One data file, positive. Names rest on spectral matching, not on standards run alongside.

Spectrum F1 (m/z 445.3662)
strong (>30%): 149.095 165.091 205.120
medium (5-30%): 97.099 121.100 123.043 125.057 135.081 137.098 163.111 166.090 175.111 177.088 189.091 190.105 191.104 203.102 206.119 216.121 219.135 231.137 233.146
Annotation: Composition C29H49O3+; not identified further. Retention time: 519 s.
Peak formulas, by exact mass: 121.100 C9H13+; 123.043 C7H7O2+; 135.081 C9H11O+; 149.095 C10H13O+; 163.111 C11H15O+; 165.091 C10H13O2+; 175.111 C12H15O+; 189.091 C12H13O2+; 205.120 C13H17O2+; 231.137 C15H19O2+
Ranked candidates for C29H48O3 [M+H]+: Cc1c(C)c2c(c(C)c1O)CC(=O)C(C)(CCCC(C)CCCC(C)CCCC(C)C)O2 0.07; Cc1c(C)c2c(c(C)c1O)CCC(C)(CCCC(C)CCCC(C)CCCC(C)C=O)O2 (in silico) 0.05; something else 0.88

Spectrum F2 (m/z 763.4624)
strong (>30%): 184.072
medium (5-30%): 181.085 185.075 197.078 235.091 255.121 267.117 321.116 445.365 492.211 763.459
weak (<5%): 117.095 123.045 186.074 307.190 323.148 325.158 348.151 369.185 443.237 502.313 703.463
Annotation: Not annotated. Retention time: 564 s.

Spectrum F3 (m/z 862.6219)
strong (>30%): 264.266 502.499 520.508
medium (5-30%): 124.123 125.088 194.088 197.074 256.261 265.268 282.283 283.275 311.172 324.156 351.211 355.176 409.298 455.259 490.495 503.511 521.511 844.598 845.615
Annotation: Level 3: C46H87NO13 | [M+H]+ | Hex2Cer 18:1;O2/16:0 or isomer. Retention time: 620 s.
Peak formulas, by exact mass: 256.261 C16H34NO+; 264.266 C18H34N+; 490.495 C33H64NO+; 502.499 C34H64NO+; 520.508 C34H66NO2+

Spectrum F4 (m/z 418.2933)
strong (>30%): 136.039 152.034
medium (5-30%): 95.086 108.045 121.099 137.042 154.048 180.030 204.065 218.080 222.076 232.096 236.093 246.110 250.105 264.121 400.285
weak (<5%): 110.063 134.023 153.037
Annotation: Composition C25H40NO4+; not identified further. Retention time: 529 s.
Peak formulas, by exact mass: 95.086 C7H11+; 108.045 C6H6NO+; 134.023 C7H4NO2+; 136.039 C7H6NO2+; 152.034 C7H6NO3+; 154.048 C7H8NO3+; 204.065 C11H10NO3+; 218.080 C12H12NO3+; 222.076 C11H12NO4+; 232.096 C13H14NO3+; 246.110 C14H16NO3+; 250.105 C13H16NO4+; 264.121 C14H18NO4+; 400.285 C25H38NO3+

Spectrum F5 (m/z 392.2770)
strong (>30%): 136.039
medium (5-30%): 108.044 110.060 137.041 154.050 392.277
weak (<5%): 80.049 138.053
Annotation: Composition C23H38NO4+; not identified further. Retention time: 521 s.
Peak formulas, by exact mass: 80.049 C5H6N+; 108.044 C6H6NO+; 110.060 C6H8NO+; 136.039 C7H6NO2+; 138.053 C7H8NO2+; 154.050 C7H8NO3+; 392.277 C23H38NO4+ (precursor)

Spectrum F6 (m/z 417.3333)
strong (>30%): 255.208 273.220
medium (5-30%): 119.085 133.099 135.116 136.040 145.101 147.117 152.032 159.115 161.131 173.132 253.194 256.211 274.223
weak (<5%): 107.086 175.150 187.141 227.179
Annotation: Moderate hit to Tigogenin, CC1CCC2(OC1)OC1CC3C4CCC5CC(O)CCC5(C)C4CCC3(C)C1C2C; C27H44O3 as [M+H]+. The formula is firmer than the structure. Retention time: 538 s.
Peak formulas, by exact mass: 107.086 C8H11+; 119.085 C9H11+; 135.116 C10H15+; 145.101 C11H13+; 147.117 C11H15+; 159.115 C12H15+; 161.131 C12H17+; 173.132 C13H17+; 255.208 C19H27+; 273.220 C19H29O+

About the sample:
Listed for the study as a whole: Homo sapiens, Bacteria
Instrument: Orbitrap Fusion
Preparation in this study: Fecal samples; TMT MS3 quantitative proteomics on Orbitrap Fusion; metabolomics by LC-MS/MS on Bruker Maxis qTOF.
Data set: UC Severity Multiomics MSV000082094
Repository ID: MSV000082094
